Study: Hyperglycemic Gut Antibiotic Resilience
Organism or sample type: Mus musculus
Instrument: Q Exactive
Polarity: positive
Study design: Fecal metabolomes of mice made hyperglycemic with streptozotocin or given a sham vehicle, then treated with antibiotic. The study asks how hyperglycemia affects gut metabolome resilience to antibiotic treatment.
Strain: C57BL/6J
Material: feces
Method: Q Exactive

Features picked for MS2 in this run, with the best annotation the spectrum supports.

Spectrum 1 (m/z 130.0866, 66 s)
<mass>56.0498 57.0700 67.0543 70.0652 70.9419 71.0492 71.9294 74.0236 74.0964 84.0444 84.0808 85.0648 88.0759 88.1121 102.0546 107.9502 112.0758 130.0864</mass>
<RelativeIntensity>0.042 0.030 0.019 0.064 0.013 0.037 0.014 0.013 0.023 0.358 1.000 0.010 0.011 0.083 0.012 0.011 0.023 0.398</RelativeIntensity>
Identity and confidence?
The ion is C6H12NO2+. May be an in-source fragment.
Peak assignments: m/z 56.0498 C3H6N+ (C3H6O2 lost); m/z 70.0652 C4H8N+ (C2H4O2 lost); m/z 84.0444 C4H6NO+ (C2H6O lost); m/z 84.0808 C5H10N+ (CH2O2 lost); m/z 130.0864 C6H12NO2+ precursor

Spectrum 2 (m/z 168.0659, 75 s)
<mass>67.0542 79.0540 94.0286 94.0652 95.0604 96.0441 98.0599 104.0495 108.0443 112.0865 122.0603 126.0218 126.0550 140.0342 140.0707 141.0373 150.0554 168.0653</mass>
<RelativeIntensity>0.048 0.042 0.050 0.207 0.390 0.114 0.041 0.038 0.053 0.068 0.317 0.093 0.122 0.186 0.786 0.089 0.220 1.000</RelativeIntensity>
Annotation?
The ion is C8H10NO3+.
Peak assignments: m/z 67.0542 C5H7+; m/z 79.0540 C6H7+ (C2H3NO3 lost); m/z 94.0286 C5H4NO+ (C3H6O2 lost); m/z 94.0652 C6H8N+ (C2H2O3 lost); m/z 96.0441 C5H6NO+ (C3H4O2 lost); m/z 98.0599 C5H8NO+ (C3H2O2 lost); m/z 104.0495 C7H6N+ (CH2O2 + H2O lost); m/z 108.0443 C6H6NO+ (C2H4O2 lost); m/z 122.0603 C7H8NO+ (CH2O2 lost); m/z 126.0550 C6H8NO2+ (C2H2O lost); m/z 140.0342 C6H6NO3+ (C2H4 lost); m/z 140.0707 C7H10NO2+ (CO lost); m/z 150.0554 C8H8NO2+ (H2O lost); m/z 168.0653 C8H10NO3+ precursor

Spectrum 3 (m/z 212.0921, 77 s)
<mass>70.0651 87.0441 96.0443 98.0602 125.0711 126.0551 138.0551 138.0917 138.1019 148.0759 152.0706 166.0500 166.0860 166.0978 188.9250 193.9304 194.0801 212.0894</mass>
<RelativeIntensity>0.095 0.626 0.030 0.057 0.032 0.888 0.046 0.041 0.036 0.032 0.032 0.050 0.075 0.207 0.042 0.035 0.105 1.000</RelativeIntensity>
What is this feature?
Unassigned.

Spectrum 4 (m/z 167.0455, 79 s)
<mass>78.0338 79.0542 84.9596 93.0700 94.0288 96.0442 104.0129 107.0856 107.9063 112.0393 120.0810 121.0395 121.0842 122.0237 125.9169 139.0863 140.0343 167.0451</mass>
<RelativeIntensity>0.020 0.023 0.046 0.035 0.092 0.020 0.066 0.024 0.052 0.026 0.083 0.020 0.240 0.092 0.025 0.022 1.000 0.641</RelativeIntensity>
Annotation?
C7H7N2O3+; most likely C7H6N2O3 as [M+H]+. No structure assigned.
Peak assignments: m/z 94.0288 C5H4NO+ (C2H3NO2 lost); m/z 122.0237 C6H4NO2+ (CH3NO lost); m/z 140.0343 C6H6NO3+ (HCN lost); m/z 167.0451 C7H7N2O3+ precursor
Ranked candidates for C7H6N2O3 [M+H]+: 0.14 6-carbamoylpyridine-2-carboxylic acid, NC(=O)c1cccc(C(=O)O)n1; 0.05 2-carbamoylpyridine-4-carboxylic acid, NC(=O)c1cc(C(=O)O)ccn1; 0.81 none of these

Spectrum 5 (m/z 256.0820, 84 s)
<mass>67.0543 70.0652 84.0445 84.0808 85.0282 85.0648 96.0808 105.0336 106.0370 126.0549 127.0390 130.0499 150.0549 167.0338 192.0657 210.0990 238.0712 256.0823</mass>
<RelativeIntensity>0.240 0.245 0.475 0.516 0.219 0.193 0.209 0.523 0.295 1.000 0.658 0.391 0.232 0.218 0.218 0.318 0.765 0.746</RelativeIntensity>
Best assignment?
The ion is C11H14NO6+.
Peak assignments: m/z 67.0543 C5H7+; m/z 70.0652 C4H8N+; m/z 84.0445 C4H6NO+; m/z 84.0808 C5H10N+; m/z 85.0282 C4H5O2+; m/z 85.0648 C5H9O+; m/z 96.0808 C6H10N+; m/z 105.0336 C7H5O+; m/z 126.0549 C6H8NO2+; m/z 127.0390 C6H7O3+; m/z 130.0499 C5H8NO3+; m/z 150.0549 C8H8NO2+; m/z 167.0338 C8H7O4+ (C3H7NO2 lost); m/z 192.0657 C10H10NO3+ (CH2O2 + H2O lost); m/z 238.0712 C11H12NO5+ (H2O lost); m/z 256.0823 C11H14NO6+ precursor

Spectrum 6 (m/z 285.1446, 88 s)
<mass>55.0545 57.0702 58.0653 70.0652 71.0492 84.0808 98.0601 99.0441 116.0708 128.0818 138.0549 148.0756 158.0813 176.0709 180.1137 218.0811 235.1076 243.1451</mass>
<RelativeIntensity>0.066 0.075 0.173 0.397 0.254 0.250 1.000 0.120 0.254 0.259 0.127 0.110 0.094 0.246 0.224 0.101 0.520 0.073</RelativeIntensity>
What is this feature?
Ion formula probably C13H21N2O5+. Another ion of the same compound would help confirm this.
Peak assignments: m/z 55.0545 C4H7+; m/z 57.0702 C4H9+; m/z 58.0653 C3H8N+; m/z 70.0652 C4H8N+; m/z 71.0492 C4H7O+; m/z 84.0808 C5H10N+; m/z 98.0601 C5H8NO+; m/z 99.0441 C5H7O2+; m/z 116.0708 C5H10NO2+; m/z 138.0549 C7H8NO2+; m/z 148.0756 C9H10NO+; m/z 158.0813 C7H12NO3+; m/z 176.0709 C10H10NO2+; m/z 180.1137 C11H16O2+•; m/z 218.0811 C12H12NO3+ (CH9NO2 lost); m/z 235.1076 C12H15N2O3+ (CH6O2 lost)

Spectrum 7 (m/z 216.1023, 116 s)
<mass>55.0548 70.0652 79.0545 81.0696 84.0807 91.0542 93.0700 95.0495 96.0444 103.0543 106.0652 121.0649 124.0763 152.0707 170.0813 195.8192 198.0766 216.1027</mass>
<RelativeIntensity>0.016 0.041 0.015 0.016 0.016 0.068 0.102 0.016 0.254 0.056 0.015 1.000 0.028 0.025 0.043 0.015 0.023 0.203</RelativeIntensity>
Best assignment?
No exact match. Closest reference: FA 8:2;O amide of tyramine ([M+H-H2O]+ 258.1489), shifted by -42.0470 (-C3H6). Ion formula C13H14NO2+. Treat the relationship as a lead only.
Peak assignments: m/z 91.0542 C7H7+; m/z 93.0700 C7H9+; m/z 95.0495 C6H7O+; m/z 96.0444 C5H6NO+; m/z 103.0543 C8H7+; m/z 121.0649 C8H9O+ (C5H5NO lost); m/z 216.1027 C13H14NO2+ precursor

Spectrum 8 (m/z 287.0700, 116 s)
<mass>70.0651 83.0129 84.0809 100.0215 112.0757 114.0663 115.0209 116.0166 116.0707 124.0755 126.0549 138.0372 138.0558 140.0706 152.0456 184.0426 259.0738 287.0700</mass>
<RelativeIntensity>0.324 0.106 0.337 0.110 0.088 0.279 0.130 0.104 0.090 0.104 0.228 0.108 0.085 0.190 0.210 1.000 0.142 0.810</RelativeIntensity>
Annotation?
The ion is C11H15N2O5S+.
Peak assignments: m/z 70.0651 C4H8N+; m/z 83.0129 C4H3O2+; m/z 84.0809 C5H10N+; m/z 100.0215 C4H6NS+; m/z 112.0757 C6H10NO+; m/z 115.0209 C5H7OS+; m/z 116.0166 C4H6NOS+; m/z 124.0755 C7H10NO+; m/z 126.0549 C6H8NO2+; m/z 138.0372 C7H8NS+; m/z 138.0558 C7H8NO2+; m/z 140.0706 C7H10NO2+; m/z 184.0426 C8H10NO2S+; m/z 259.0738 C10H15N2O4S+ (CO lost); m/z 287.0700 C11H15N2O5S+ precursor

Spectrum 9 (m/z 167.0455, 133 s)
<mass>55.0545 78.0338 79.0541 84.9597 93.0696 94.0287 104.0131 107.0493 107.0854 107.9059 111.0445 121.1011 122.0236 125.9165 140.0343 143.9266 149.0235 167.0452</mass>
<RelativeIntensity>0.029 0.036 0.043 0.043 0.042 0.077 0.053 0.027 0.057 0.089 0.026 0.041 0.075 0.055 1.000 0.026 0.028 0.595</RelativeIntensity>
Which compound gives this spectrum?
C7H7N2O3+; most likely C7H6N2O3 as [M+H]+. No structure assigned. Likely class: Pyridines and derivatives.
Peak assignments: m/z 79.0541 C6H7+ (CN2O3 lost); m/z 94.0287 C5H4NO+ (C2H3NO2 lost); m/z 122.0236 C6H4NO2+ (CH3NO lost); m/z 140.0343 C6H6NO3+ (HCN lost); m/z 167.0452 C7H7N2O3+ precursor
Ranked candidates for C7H6N2O3 [M+H]+: 0.14 6-carbamoylpyridine-2-carboxylic acid, NC(=O)c1cccc(C(=O)O)n1; 0.05 2-carbamoylpyridine-4-carboxylic acid, NC(=O)c1cc(C(=O)O)ccn1; 0.81 none of these

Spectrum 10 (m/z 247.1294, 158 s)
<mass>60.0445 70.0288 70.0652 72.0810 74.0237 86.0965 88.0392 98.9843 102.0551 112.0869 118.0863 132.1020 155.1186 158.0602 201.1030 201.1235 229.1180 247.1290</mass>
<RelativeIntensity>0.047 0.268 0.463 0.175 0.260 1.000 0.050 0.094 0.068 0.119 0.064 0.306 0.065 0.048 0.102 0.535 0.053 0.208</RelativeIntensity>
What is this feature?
C10H19N2O5+; most likely C10H18N2O5 as [M+H]+. No structure assigned.
Peak assignments: m/z 60.0445 C2H6NO+; m/z 70.0288 C3H4NO+; m/z 70.0652 C4H8N+; m/z 72.0810 C4H10N+; m/z 74.0237 C2H4NO2+; m/z 86.0965 C5H12N+; m/z 88.0392 C3H6NO2+; m/z 102.0551 C4H8NO2+; m/z 118.0863 C5H12NO2+; m/z 132.1020 C6H14NO2+; m/z 155.1186 C8H15N2O+ (C2H4O4 lost); m/z 158.0602 C10H8NO+ (H11NO4 lost); m/z 201.1235 C9H17N2O3+ (CH2O2 lost); m/z 229.1180 C10H17N2O4+ (H2O lost); m/z 247.1290 C10H19N2O5+ precursor
Ranked candidates for C10H18N2O5 [M+H]+: 0.43 beta-Aspartylleucine, CC(C)CC(NC(=O)CC(N)C(=O)O)C(=O)O; 0.03 Asp-Ile, CCC(C)C(NC(=O)C(N)CC(=O)O)C(=O)O; 0.54 none of these

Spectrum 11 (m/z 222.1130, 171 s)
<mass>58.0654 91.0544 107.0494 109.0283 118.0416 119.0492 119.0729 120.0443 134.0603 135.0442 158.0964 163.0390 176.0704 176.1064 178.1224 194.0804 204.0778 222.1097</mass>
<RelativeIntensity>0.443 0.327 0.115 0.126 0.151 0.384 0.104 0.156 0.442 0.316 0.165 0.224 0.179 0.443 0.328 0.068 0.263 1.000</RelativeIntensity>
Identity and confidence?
Unassigned.

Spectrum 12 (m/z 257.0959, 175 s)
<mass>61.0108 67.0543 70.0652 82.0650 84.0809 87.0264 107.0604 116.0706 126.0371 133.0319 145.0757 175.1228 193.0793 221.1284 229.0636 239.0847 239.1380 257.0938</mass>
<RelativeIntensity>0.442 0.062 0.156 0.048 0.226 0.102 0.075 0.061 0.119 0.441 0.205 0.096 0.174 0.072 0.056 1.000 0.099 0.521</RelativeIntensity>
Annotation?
C11H17N2O3S+; most likely C11H16N2O3S as [M+H]+. No structure assigned. Likely class: Carboxylic acids and derivatives.
Peak assignments: m/z 61.0108 C2H5S+; m/z 67.0543 C5H7+; m/z 70.0652 C4H8N+; m/z 82.0650 C5H8N+; m/z 84.0809 C5H10N+; m/z 87.0264 C4H7S+; m/z 107.0604 C6H7N2+; m/z 116.0706 C5H10NO2+; m/z 126.0371 C6H8NS+; m/z 133.0319 C5H9O2S+; m/z 145.0757 C9H9N2+; m/z 175.1228 C11H15N2+ (H2O3S lost); m/z 193.0793 C10H13N2S+ (CH2O2 + H2O lost); m/z 229.0636 C9H13N2O3S+ (C2H4 lost); m/z 239.0847 C11H15N2O2S+ (H2O lost); m/z 257.0938 C11H17N2O3S+ precursor

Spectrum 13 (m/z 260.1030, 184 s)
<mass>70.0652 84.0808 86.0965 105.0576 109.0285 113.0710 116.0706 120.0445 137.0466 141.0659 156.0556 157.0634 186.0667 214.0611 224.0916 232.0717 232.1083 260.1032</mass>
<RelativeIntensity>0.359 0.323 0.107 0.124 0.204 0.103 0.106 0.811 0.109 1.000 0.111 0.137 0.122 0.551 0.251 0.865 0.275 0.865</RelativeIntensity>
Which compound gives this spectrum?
The ion is C13H14N3O3+. Another ion of the same compound would help confirm this.
Peak assignments: m/z 70.0652 C4H8N+; m/z 84.0808 C5H10N+; m/z 105.0576 C7H7N+•; m/z 109.0285 C6H5O2+; m/z 113.0710 C5H9N2O+; m/z 116.0706 C5H10NO2+; m/z 120.0445 C7H6NO+; m/z 137.0466 C7H7NO2+•; m/z 141.0659 C6H9N2O2+; m/z 156.0556 C9H6N3+; m/z 157.0634 C9H7N3+•; m/z 186.0667 C10H8N3O+ (C3H6O2 lost); m/z 214.0611 C11H8N3O2+ (C2H6O lost); m/z 232.0717 C11H10N3O3+ (C2H4 lost); m/z 232.1083 C12H14N3O2+ (CO lost); m/z 260.1032 C13H14N3O3+ precursor

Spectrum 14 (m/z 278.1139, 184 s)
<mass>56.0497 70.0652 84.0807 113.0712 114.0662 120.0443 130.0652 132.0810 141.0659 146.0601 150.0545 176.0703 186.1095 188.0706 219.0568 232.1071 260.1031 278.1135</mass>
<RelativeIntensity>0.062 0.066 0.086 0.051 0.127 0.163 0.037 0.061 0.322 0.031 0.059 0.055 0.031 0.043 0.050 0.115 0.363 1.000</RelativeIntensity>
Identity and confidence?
The ion is C13H16N3O4+.
Peak assignments: m/z 56.0497 C3H6N+; m/z 70.0652 C4H8N+; m/z 84.0807 C5H10N+; m/z 113.0712 C5H9N2O+; m/z 114.0662 C4H8N3O+; m/z 120.0443 C7H6NO+; m/z 130.0652 C9H8N+; m/z 132.0810 C9H10N+; m/z 141.0659 C6H9N2O2+; m/z 146.0601 C9H8NO+; m/z 150.0545 C8H8NO2+; m/z 176.0703 C10H10NO2+; m/z 188.0706 C11H10NO2+ (C2H6N2O2 lost); m/z 232.1071 C12H14N3O2+ (CH2O2 lost); m/z 260.1031 C13H14N3O3+ (H2O lost); m/z 278.1135 C13H16N3O4+ precursor

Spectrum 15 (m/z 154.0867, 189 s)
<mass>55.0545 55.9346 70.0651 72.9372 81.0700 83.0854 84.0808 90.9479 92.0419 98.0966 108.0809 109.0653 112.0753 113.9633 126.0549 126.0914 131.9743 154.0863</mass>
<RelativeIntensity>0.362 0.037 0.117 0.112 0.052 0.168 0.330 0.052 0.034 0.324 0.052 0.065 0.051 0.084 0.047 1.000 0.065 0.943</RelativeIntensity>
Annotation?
The ion is C8H12NO2+.
Peak assignments: m/z 55.0545 C4H7+ (C4H5NO2 lost); m/z 70.0651 C4H8N+ (C4H4O2 lost); m/z 81.0700 C6H9+ (C2H3NO2 lost); m/z 83.0854 C6H11+ (C2HNO2 lost); m/z 84.0808 C5H10N+ (C3H2O2 lost); m/z 98.0966 C6H12N+ (C2O2 lost); m/z 108.0809 C7H10N+ (CH2O2 lost); m/z 109.0653 C7H9O+ (CH3NO lost); m/z 112.0753 C6H10NO+ (C2H2O lost); m/z 126.0549 C6H8NO2+ (C2H4 lost); m/z 126.0914 C7H12NO+ (CO lost); m/z 154.0863 C8H12NO2+ precursor

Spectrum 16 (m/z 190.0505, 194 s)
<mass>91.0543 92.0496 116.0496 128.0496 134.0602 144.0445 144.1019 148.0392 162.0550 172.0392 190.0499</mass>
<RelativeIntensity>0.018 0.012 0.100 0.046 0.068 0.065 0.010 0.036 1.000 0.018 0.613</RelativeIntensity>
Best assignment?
The ion is C10H8NO3+.
Peak assignments: m/z 116.0496 C8H6N+ (C2H2O3 lost); m/z 128.0496 C9H6N+ (CH2O3 lost); m/z 134.0602 C8H8NO+ (C2O2 lost); m/z 144.0445 C9H6NO+ (CH2O2 lost); m/z 162.0550 C9H8NO2+ (CO lost); m/z 190.0499 C10H8NO3+ precursor

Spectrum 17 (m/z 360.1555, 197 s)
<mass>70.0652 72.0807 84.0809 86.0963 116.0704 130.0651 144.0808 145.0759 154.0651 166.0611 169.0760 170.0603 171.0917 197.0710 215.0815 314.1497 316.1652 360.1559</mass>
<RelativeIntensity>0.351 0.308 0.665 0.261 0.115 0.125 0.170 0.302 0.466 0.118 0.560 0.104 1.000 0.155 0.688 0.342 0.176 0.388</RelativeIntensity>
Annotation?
C18H22N3O5+; most likely C18H21N3O5 as [M+H]+. No structure assigned.
Peak assignments: m/z 70.0652 C4H8N+; m/z 72.0807 C4H10N+; m/z 84.0809 C5H10N+; m/z 86.0963 C5H12N+; m/z 116.0704 C5H10NO2+; m/z 130.0651 C9H8N+; m/z 144.0808 C10H10N+; m/z 145.0759 C9H9N2+; m/z 154.0651 C11H8N+; m/z 166.0611 C7H8N3O2+; m/z 169.0760 C11H9N2+; m/z 170.0603 C11H8NO+; m/z 171.0917 C11H11N2+; m/z 197.0710 C12H9N2O+; m/z 215.0815 C12H11N2O2+; m/z 314.1497 C17H20N3O3+ (CH2O2 lost); m/z 316.1652 C17H22N3O3+ (CO2 lost); m/z 360.1559 C18H22N3O5+ precursor
Ranked candidates for C18H21N3O5 [M+H]+: 0.10 CC(C)C(NC(=O)C1Cc2c([nH]c3ccccc23)C(C(=O)O)N1)C(=O)O (in silico); 0.90 none of these

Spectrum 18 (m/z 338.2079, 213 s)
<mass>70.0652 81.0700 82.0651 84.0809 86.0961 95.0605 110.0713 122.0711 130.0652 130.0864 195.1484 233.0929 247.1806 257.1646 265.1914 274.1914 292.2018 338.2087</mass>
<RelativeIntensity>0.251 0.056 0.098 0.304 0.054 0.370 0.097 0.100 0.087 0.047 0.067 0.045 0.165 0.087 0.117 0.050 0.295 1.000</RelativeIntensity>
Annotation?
Ion C17H28N3O4+; neutral C17H27N3O4, RDBE 6; structure open.
Peak assignments: m/z 70.0652 C4H8N+; m/z 81.0700 C6H9+; m/z 82.0651 C5H8N+; m/z 84.0809 C5H10N+; m/z 86.0961 C5H12N+; m/z 95.0605 C5H7N2+; m/z 110.0713 C5H8N3+; m/z 122.0711 C6H8N3+; m/z 130.0652 C9H8N+; m/z 130.0864 C6H12NO2+; m/z 195.1484 C11H19N2O+; m/z 247.1806 C15H23N2O+ (C2H5NO3 lost); m/z 257.1646 C16H21N2O+ (CH7NO3 lost); m/z 265.1914 C15H25N2O2+ (C2H3NO2 lost); m/z 274.1914 C16H24N3O+ (CH2O2 + H2O lost); m/z 292.2018 C16H26N3O2+ (CH2O2 lost); m/z 338.2087 C17H28N3O4+ precursor

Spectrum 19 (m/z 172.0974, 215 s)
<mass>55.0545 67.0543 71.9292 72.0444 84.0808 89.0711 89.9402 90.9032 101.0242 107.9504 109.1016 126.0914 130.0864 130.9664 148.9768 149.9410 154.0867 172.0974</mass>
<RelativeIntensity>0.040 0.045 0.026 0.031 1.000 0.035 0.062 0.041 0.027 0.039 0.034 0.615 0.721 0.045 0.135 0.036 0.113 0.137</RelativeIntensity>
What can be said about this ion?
C8H14NO3+; most likely C8H13NO3 as [M+H]+. No structure assigned.
Peak assignments: m/z 55.0545 C4H7+; m/z 67.0543 C5H7+; m/z 84.0808 C5H10N+ (C3H4O3 lost); m/z 126.0914 C7H12NO+ (CH2O2 lost); m/z 130.0864 C6H12NO2+ (C2H2O lost); m/z 154.0867 C8H12NO2+ (H2O lost); m/z 172.0974 C8H14NO3+ precursor

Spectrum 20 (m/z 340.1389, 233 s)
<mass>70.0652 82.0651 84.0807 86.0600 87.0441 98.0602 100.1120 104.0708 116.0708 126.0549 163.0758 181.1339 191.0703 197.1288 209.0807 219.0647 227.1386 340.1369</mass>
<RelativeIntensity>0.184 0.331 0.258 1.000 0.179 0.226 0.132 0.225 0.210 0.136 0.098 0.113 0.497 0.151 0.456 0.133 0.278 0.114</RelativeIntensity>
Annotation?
C16H22NO7+; most likely C16H21NO7 as [M+H]+. No structure assigned.
Peak assignments: m/z 70.0652 C4H8N+; m/z 82.0651 C5H8N+; m/z 84.0807 C5H10N+; m/z 86.0600 C4H8NO+; m/z 87.0441 C4H7O2+; m/z 98.0602 C5H8NO+; m/z 100.1120 C6H14N+; m/z 104.0708 C4H10NO2+; m/z 116.0708 C5H10NO2+; m/z 126.0549 C6H8NO2+; m/z 163.0758 C10H11O2+; m/z 191.0703 C11H11O3+; m/z 209.0807 C11H13O4+; m/z 219.0647 C12H11O4+; m/z 340.1369 C16H22NO7+ precursor
